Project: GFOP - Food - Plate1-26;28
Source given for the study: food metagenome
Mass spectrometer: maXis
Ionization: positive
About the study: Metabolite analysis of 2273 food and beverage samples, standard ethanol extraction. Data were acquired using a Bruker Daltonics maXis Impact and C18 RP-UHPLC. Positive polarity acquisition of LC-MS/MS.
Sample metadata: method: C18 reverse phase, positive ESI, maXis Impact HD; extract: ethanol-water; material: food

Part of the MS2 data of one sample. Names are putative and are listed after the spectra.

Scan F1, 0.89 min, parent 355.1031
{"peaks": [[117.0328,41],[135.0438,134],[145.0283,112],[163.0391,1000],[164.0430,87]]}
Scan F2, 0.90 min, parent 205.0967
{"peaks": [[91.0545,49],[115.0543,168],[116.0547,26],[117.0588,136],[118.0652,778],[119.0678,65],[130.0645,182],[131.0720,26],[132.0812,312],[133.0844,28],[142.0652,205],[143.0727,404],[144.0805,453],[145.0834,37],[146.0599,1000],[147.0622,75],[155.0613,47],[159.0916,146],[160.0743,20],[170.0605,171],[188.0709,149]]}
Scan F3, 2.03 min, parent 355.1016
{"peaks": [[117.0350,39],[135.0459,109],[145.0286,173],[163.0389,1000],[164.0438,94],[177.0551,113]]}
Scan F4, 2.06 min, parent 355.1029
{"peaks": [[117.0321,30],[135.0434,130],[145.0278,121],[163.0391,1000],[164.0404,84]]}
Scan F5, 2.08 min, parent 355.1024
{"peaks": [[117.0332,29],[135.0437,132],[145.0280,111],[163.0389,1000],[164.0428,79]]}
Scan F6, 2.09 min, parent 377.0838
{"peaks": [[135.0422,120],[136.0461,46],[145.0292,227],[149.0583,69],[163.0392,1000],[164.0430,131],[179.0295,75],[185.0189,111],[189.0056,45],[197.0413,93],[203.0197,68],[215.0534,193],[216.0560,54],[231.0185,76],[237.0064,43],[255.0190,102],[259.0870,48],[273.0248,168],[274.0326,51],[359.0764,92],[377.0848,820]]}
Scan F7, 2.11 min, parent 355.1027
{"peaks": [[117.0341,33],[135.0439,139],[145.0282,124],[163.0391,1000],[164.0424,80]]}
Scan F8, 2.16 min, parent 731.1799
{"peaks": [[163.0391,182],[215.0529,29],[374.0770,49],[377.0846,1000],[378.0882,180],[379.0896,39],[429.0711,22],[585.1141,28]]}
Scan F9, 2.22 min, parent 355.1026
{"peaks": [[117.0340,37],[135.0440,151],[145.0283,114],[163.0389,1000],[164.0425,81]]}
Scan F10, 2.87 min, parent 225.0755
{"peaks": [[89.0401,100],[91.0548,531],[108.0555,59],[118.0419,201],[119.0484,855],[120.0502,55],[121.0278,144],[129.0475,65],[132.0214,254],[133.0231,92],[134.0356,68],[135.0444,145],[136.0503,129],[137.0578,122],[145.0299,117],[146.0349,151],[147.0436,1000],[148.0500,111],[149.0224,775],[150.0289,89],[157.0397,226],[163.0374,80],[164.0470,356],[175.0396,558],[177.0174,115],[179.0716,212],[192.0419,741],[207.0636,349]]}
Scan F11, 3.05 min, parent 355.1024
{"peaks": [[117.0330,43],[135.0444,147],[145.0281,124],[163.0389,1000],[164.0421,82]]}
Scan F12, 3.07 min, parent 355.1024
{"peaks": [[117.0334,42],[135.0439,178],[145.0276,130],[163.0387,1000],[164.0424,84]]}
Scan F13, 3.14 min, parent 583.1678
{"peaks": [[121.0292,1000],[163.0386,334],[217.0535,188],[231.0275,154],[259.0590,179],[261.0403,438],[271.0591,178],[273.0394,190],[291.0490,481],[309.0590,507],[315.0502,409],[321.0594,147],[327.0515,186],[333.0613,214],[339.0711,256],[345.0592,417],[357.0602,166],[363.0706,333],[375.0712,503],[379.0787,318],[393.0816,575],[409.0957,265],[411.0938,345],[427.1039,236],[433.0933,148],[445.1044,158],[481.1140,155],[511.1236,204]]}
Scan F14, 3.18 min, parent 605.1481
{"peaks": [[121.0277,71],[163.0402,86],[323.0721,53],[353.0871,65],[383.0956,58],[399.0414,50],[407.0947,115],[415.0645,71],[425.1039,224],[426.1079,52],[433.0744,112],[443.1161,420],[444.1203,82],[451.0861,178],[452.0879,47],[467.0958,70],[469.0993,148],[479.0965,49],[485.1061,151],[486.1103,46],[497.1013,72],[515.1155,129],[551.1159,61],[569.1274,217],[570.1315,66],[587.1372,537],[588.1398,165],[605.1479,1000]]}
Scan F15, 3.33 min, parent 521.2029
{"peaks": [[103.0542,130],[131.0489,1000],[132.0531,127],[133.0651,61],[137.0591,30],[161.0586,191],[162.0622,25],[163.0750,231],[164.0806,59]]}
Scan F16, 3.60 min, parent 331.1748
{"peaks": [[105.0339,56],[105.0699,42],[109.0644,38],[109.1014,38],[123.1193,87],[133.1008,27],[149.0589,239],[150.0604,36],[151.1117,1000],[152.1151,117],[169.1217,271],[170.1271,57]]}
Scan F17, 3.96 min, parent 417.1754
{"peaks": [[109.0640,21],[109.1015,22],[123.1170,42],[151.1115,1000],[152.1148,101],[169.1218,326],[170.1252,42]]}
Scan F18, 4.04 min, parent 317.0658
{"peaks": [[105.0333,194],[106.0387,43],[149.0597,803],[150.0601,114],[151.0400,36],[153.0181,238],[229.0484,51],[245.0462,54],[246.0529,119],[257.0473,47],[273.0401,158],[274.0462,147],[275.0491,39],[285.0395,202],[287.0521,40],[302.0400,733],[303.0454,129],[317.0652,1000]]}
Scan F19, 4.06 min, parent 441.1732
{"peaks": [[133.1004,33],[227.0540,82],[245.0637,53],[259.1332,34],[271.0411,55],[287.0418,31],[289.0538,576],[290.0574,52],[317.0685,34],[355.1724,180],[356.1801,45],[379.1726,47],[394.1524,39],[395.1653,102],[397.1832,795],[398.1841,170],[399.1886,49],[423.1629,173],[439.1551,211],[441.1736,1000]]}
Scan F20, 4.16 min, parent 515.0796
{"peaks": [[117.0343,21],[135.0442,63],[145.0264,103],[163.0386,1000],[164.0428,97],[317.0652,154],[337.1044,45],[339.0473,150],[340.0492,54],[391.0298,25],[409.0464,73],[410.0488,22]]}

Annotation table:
F1 (355.1031): Neutral formula C16H18O9 ([M+H]+); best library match Chlorogenic Acid, SMILES O=C(C=Cc1ccc(O)c(O)c1)OC1CC(O)(C(=O)O)CC(O)C1O. Ambiguous: Cryptochlorogenic acid (O=C(C=Cc1ccc(O)c(O)c1)OC1C(O)CC(O)(C(=O)O)CC1O) fits too.
Fragment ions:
- 163.0391 C9H7O3+
- 145.0283 C9H5O2+
- 135.0438 C8H7O2+
- 117.0328 C8H5O+
F2 (205.0967): [M+H]+, C11H12N2O2, NC(Cc1c[nH]c2ccccc12)C(=O)O, Tryptophan [level 2].
Fragment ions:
- 188.0709 C11H10NO2+ loss of NH3
- 170.0605 C11H8NO+ loss of H2O + NH3
- 159.0916 C10H11N2+ tryptophan immonium
- 146.0599 C9H8NO+ loss of C2H5NO
- 144.0805 C10H10N+ loss of CH3NO2
- 143.0727 C10H9N+•
- 142.0652 C10H8N+ loss of CH5NO2
- 132.0812 C9H10N+ (piece *Cc1c[nH]c2ccccc12)
- 130.0645 C9H8N+ indolylmethyl (quinolinium)
- 118.0652 C8H8N+ (piece *c1c[nH]c2ccccc12)
- 115.0543 C9H7+ loss of C2H6N2O2
- 91.0545 C7H7+
F3 (355.1016): Neutral formula C16H18O9 ([M+H]+); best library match Chlorogenic Acid, SMILES O=C(C=Cc1ccc(O)c(O)c1)OC1CC(O)(C(=O)O)CC(O)C1O. The isomer Cryptochlorogenic acid (O=C(C=Cc1ccc(O)c(O)c1)OC1C(O)CC(O)(C(=O)O)CC1O) fits about as well.
Fragment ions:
- 163.0389 C9H7O3+
- 145.0286 C9H5O2+
F4 (355.1029): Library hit: Chlorogenic Acid; C16H18O9; [M+H]+; O=C(C=Cc1ccc(O)c(O)c1)OC1CC(O)(C(=O)O)CC(O)C1O. The spectrum does not separate it from Cryptochlorogenic acid (O=C(C=Cc1ccc(O)c(O)c1)OC1C(O)CC(O)(C(=O)O)CC1O).
Fragment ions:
- 163.0391 C9H7O3+
- 145.0278 C9H5O2+
- 135.0434 C8H7O2+
F5 (355.1024): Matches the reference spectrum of Chlorogenic Acid. Formula C16H18O9, ion [M+H]+, structure O=C(C=Cc1ccc(O)c(O)c1)OC1CC(O)(C(=O)O)CC(O)C1O. Alternative with the same formula: Cryptochlorogenic acid (O=C(C=Cc1ccc(O)c(O)c1)OC1C(O)CC(O)(C(=O)O)CC1O).
Fragment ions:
- 163.0389 C9H7O3+
- 145.0280 C9H5O2+
- 135.0437 C8H7O2+
- 117.0332 C8H5O+
F6 (377.0838): Chlorogenic Acid, O=C(C=Cc1ccc(O)c(O)c1)OC1CC(O)(C(=O)O)CC(O)C1O or a close isomer (C16H18O9, [M+Na]+).
Ranked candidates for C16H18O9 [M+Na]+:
- Chlorogenic Acid, O=C(C=Cc1ccc(O)c(O)c1)OC1CC(O)(C(=O)O)CC(O)C1O, p=0.48
- Cryptochlorogenic acid, O=C(C=Cc1ccc(O)c(O)c1)OC1C(O)CC(O)(C(=O)O)CC1O, p=0.13
- 1-Caffeoylquinic acid, O=C(C=Cc1ccc(O)c(O)c1)OC1(C(=O)O)CC(O)C(O)C(O)C1, p=0.05
- not listed, p=0.34
Fragment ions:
- 377.0848 precursor
- 273.0248 C10H9O9+
- 215.0534 C7H12NaO6+
- 197.0413 C7H10NaO5+
- 163.0392 C9H7O3+
- 149.0583 C7H10NaO2+
- 145.0292 C9H5O2+
- 135.0422 C6H8NaO2+
F7 (355.1027): Level 2: Chlorogenic Acid | C16H18O9 | [M+H]+ | O=C(C=Cc1ccc(O)c(O)c1)OC1CC(O)(C(=O)O)CC(O)C1O The isomer Cryptochlorogenic acid (O=C(C=Cc1ccc(O)c(O)c1)OC1C(O)CC(O)(C(=O)O)CC1O) fits about as well.
Fragment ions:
- 163.0391 C9H7O3+
- 145.0282 C9H5O2+
- 135.0439 C8H7O2+
- 117.0341 C8H5O+
F8 (731.1799): Composition C32H36NaO18+; not identified further.
Fragment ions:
- 377.0846 C16H18NaO9+
- 163.0391 C9H7O3+
F9 (355.1026): Level 2: Chlorogenic Acid | C16H18O9 | [M+H]+ | O=C(C=Cc1ccc(O)c(O)c1)OC1CC(O)(C(=O)O)CC(O)C1O Ambiguous: Cryptochlorogenic acid (O=C(C=Cc1ccc(O)c(O)c1)OC1C(O)CC(O)(C(=O)O)CC1O) fits too.
Fragment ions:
- 163.0389 C9H7O3+
- 145.0283 C9H5O2+
- 135.0440 C8H7O2+
- 117.0340 C8H5O+
F10 (225.0755): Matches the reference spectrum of Sinapic acid. Formula C11H12O5, ion [M+H]+, structure COc1cc(C=CC(=O)O)cc(OC)c1O. A positional isomer or stereoisomer could give the same spectrum.
Fragment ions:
- 192.0419 C10H8O4+•
- 177.0174 C9H5O4+ loss of C2H8O
- 175.0396 C10H7O3+ loss of CH6O2
- 164.0470 C9H8O3+•
- 149.0224 C8H5O3+ loss of C3H8O2
- 147.0436 C9H7O2+ coumaroyl acylium
- 135.0444 C8H7O2+ loss of C3H6O3
- 121.0278 C7H5O2+
- 119.0484 C8H7O+
- 118.0419 C8H6O+•
- 91.0548 C7H7+ benzyl/tropylium
F11 (355.1024): [M+H]+ of Chlorogenic Acid (C16H18O9); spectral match. O=C(C=Cc1ccc(O)c(O)c1)OC1CC(O)(C(=O)O)CC(O)C1O The spectrum does not separate it from Cryptochlorogenic acid (O=C(C=Cc1ccc(O)c(O)c1)OC1C(O)CC(O)(C(=O)O)CC1O).
Fragment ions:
- 163.0389 C9H7O3+
- 145.0281 C9H5O2+
- 135.0444 C8H7O2+
- 117.0330 C8H5O+
F12 (355.1024): Neutral formula C16H18O9 ([M+H]+); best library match Chlorogenic Acid, SMILES O=C(C=Cc1ccc(O)c(O)c1)OC1CC(O)(C(=O)O)CC(O)C1O. The isomer Cryptochlorogenic acid (O=C(C=Cc1ccc(O)c(O)c1)OC1C(O)CC(O)(C(=O)O)CC1O) fits about as well.
Fragment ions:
- 163.0387 C9H7O3+
- 145.0276 C9H5O2+
- 135.0439 C8H7O2+
- 117.0334 C8H5O+
F13 (583.1678): C26H31O15+; most likely C26H30O15 as [M+H]+. No structure assigned.
Ranked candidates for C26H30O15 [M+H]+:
- O=C(CC(=O)c1c(O)c(C2OCC(O)C(O)C2O)c(O)c(C2OC(CO)C(O)C(O)C2O)c1O)c1ccc(O)cc1, p=0.12
- not listed, p=0.88
Fragment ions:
- 511.1236 C26H23O11+ loss of H8O4
- 481.1140 C25H21O10+
- 393.0816 C18H17O10+
- 375.0712 C18H15O9+
- 363.0706 C17H15O9+
- 357.0602 C18H13O8+
- 339.0711 C15H15O9+
- 333.0613 C16H13O8+
- 321.0594 C15H13O8+
- 315.0502 C16H11O7+
- 291.0490 C14H11O7+
- 273.0394 C14H9O6+
- 271.0591 C15H11O5+
- 163.0386 C9H7O3+
- 121.0292 C7H5O2+
F14 (605.1481): C26H30NaO15+; most likely C26H30O15 as [M+Na]+. No structure assigned.
Ranked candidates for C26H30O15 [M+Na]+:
- O=C(CC(=O)c1c(O)c(C2OCC(O)C(O)C2O)c(O)c(C2OC(CO)C(O)C(O)C2O)c1O)c1ccc(O)cc1, p=0.37
- not listed, p=0.63
Fragment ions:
- 605.1479 precursor
- 587.1372 C26H28NaO14+ loss of H2O
- 515.1155 C23H24NaO12+ loss of C3H6O3
- 479.0965 C25H19O10+
- 443.1161 C17H24NaO12+
- 433.0744 C18H18NaO11+
- 415.0645 C18H16NaO10+
- 407.0947 C17H20NaO10+
- 399.0414 C12H15O15+
- 383.0956 C15H20NaO10+
- 353.0871 C16H17O9+
- 121.0277 C7H5O2+
F15 (521.2029): Composition C26H33O11+; not identified further.
Fragment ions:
- 163.0750 C10H11O2+
- 133.0651 C9H9O+
- 131.0489 C9H7O+
- 103.0542 C8H7+
F16 (331.1748): C16H27O7+; most likely C16H26O7 as [M+H]+. No structure assigned.
Ranked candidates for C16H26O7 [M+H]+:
- Schizonepetoside D, C=C(COC1OC(CO)C(O)C(O)C1O)C1CCC(C)CC1=O, p=0.10
- Picrocrocin, CC1=C(C=O)C(C)(C)CC(OC2OC(CO)C(O)C(O)C2O)C1, p=0.05
- not listed, p=0.85
Fragment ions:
- 169.1217 C10H17O2+
- 151.1117 C10H15O+
- 149.0589 C9H9O2+
- 105.0699 C8H9+
- 105.0339 C7H5O+
F17 (417.1754): C19H29O10+; most likely C19H28O10 as [M+H]+. No structure assigned.
Fragment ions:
- 169.1218 C10H17O2+
- 151.1115 C10H15O+
- 123.1170 C9H15+
F18 (317.0658): Composition C16H13O7+; not identified further.
Fragment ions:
- 317.0652 precursor
- 285.0395 C15H9O6+ loss of CH4O
- 274.0462 C14H10O6+•
- 273.0401 C14H9O6+ loss of C2H4O
- 246.0529 C13H10O5+•
- 153.0181 C7H5O4+
- 149.0597 C9H9O2+
- 105.0333 C7H5O+
F19 (441.1732): C19H30NaO10+; most likely C19H30O10 as [M+Na]+. No structure assigned.
Ranked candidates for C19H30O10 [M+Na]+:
- CC(C)C1=CC(OC2OC(COC(=O)CC(=O)O)C(O)C(O)C2O)C(C)(O)CC1, p=0.17
- C=CC(C)(O)CCC=C(C)COC1OC(COC(=O)CC(=O)O)C(O)C(O)C1O (in silico), p=0.05
- not listed, p=0.78
Fragment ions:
- 441.1736 precursor
- 423.1629 C19H28NaO9+ loss of H2O
- 397.1832 C18H30NaO8+ loss of CO2
- 379.1726 C18H28NaO7+ loss of CH2O3
- 355.1724 C16H28NaO7+ loss of C3H2O3
- 289.0538 C9H14NaO9+
- 259.1332 C16H19O3+
- 245.0637 C8H14NaO7+
- 227.0540 C10H11O6+
- 133.1004 C10H13+
F20 (515.0796): C22H20NaO13+; most likely C22H20O13 as [M+Na]+. No structure assigned.
Fragment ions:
- 339.0473 C16H12NaO7+
- 337.1044 C18H18NaO5+
- 317.0652 C16H13O7+
- 163.0386 C9H7O3+
- 145.0264 C7H6NaO2+
- 135.0442 C8H7O2+
